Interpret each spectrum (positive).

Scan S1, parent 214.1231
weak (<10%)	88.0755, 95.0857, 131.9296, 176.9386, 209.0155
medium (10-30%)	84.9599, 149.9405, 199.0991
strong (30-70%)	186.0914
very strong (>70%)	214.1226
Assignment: Likely formula C14H15NO ([M+H]+, ion C14H16NO+). Elutes at 1.1 min.
Assigned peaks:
m/z 88.0755 C4H10NO+
m/z 95.0857 C7H11+
m/z 186.0914 C12H12NO+
m/z 199.0991 C13H13NO+•
m/z 214.1226 precursor

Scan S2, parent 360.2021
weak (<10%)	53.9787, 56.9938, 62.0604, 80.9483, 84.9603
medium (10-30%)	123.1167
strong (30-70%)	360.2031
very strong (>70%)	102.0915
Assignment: Likely formula C17H29NO7 ([M+H]+, ion C17H30NO7+). Elutes at 1.1 min.
Assigned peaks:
m/z 62.0604 C2H8NO+
m/z 102.0915 C5H12NO+
m/z 123.1167 C9H15+
m/z 360.2031 precursor
Candidates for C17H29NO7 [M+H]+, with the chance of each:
0.13 CC1(C)CC(OC(=O)CC(CC(=O)O)C(=O)O)CC(C)(C)N1CCO (in silico)
0.87 none of these

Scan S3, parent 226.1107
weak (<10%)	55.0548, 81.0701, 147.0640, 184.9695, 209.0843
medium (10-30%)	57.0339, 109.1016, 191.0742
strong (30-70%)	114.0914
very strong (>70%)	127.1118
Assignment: Formula C8H19NO4S ([M+H]+), rings plus double bonds: 0. No structure assigned. Elutes at 1.1 min.
Assigned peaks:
m/z 57.0339 C3H5O+
m/z 81.0701 C6H9+
m/z 109.1016 C8H13+
m/z 114.0914 C6H12NO+
m/z 127.1118 C8H15O+
m/z 191.0742 C8H15O3S+
m/z 209.0843 C8H17O4S+

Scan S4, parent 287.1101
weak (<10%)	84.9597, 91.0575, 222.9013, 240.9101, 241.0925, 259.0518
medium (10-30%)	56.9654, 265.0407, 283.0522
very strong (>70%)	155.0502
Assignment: Ion formula C11H20NaO7+; adduct and structure open. Another ion of the same compound would help confirm this. Elutes at 1.2 min.
Assigned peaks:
m/z 155.0502 C11H7O+

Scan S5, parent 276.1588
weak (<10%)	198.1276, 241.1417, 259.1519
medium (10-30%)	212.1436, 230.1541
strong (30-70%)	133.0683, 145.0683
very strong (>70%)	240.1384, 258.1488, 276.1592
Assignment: Likely formula C16H21NO3 ([M+H]+, ion C16H22NO3+). Elutes at 1.2 min.
Assigned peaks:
m/z 198.1276 C14H16N+
m/z 212.1436 C15H18N+
m/z 230.1541 C15H20NO+
m/z 240.1384 C16H18NO+
m/z 258.1488 C16H20NO2+
m/z 276.1592 precursor

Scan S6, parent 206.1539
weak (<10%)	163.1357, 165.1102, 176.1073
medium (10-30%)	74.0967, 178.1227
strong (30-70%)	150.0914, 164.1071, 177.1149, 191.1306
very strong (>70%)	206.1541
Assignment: Likely formula C13H19NO ([M+H]+, ion C13H20NO+). Elutes at 1.3 min.
Assigned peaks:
m/z 74.0967 C4H12N+
m/z 150.0914 C9H12NO+
m/z 163.1357 C11H17N+•
m/z 164.1071 C10H14NO+
m/z 176.1073 C11H14NO+
m/z 178.1227 C11H16NO+
m/z 191.1306 C12H17NO+•
m/z 206.1541 precursor

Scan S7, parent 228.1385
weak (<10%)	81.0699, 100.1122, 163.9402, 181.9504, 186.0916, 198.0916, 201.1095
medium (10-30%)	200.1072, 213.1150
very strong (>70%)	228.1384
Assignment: Ion formula C15H18NO+; adduct and structure open. Elutes at 1.3 min.
Assigned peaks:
m/z 186.0916 C12H12NO+
m/z 198.0916 C13H12NO+
m/z 200.1072 C13H14NO+
m/z 213.1150 C14H15NO+•
m/z 228.1384 precursor

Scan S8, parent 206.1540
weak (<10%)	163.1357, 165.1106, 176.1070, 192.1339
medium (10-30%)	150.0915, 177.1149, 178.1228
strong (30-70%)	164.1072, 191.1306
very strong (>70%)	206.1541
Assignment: Likely formula C13H19NO ([M+H]+, ion C13H20NO+). Elutes at 1.5 min.
Assigned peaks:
m/z 150.0915 C9H12NO+
m/z 164.1072 C10H14NO+
m/z 176.1070 C11H14NO+
m/z 178.1228 C11H16NO+
m/z 191.1306 C12H17NO+•
m/z 206.1541 precursor

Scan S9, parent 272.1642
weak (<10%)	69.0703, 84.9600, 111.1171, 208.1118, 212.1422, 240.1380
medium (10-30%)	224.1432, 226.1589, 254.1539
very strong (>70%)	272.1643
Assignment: Ion formula C17H22NO2+; adduct and structure open. Elutes at 1.5 min.
Assigned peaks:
m/z 69.0703 C5H9+
m/z 111.1171 C8H15+
m/z 208.1118 C15H14N+
m/z 224.1432 C16H18N+
m/z 226.1589 C16H20N+
m/z 240.1380 C16H18NO+
m/z 254.1539 C17H20NO+
m/z 272.1643 precursor

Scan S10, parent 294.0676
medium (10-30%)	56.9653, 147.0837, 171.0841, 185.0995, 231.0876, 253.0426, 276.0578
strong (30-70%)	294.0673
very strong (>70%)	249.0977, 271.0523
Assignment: Unassigned. Elutes at 1.5 min.

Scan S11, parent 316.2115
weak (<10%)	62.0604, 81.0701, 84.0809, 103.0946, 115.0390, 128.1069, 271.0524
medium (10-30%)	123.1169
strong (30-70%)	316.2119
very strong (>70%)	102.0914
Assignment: Likely formula C16H29NO5 ([M+H]+, ion C16H30NO5+). Class: Fatty Acyls. Elutes at 1.6 min.
Assigned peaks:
m/z 62.0604 C2H8NO+
m/z 81.0701 C6H9+
m/z 102.0914 C5H12NO+
m/z 115.0390 C5H7O3+
m/z 123.1169 C9H15+
m/z 316.2119 precursor
Candidates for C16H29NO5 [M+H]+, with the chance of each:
0.11 COC(=O)CCC(=O)OCCN1C(C)(C)CC(O)CC1(C)C
0.03 CC1(C)CC(OC(=O)CCCC(=O)O)CC(C)(C)N1CCO (in silico)
0.03 COC(=O)CCC(=O)OC1CC(C)(C)N(CCO)C(C)(C)C1 (in silico)
0.83 none of these

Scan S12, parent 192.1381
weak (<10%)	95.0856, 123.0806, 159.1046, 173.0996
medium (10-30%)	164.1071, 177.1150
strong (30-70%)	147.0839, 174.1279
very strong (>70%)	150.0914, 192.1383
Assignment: Ion formula C12H18NO+; adduct and structure open. Elutes at 1.6 min.
Assigned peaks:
m/z 95.0856 C7H11+
m/z 123.0806 C8H11O+
m/z 150.0914 C9H12NO+
m/z 164.1071 C10H14NO+
m/z 174.1279 C12H16N+
m/z 192.1383 precursor

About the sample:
Source given for the study: environmental samples
Acquired on: Q Exactive
Preparation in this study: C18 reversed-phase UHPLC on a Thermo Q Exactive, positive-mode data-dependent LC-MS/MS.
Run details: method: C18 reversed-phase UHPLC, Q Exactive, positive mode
Project: EMP 500 Metabolomics
Repository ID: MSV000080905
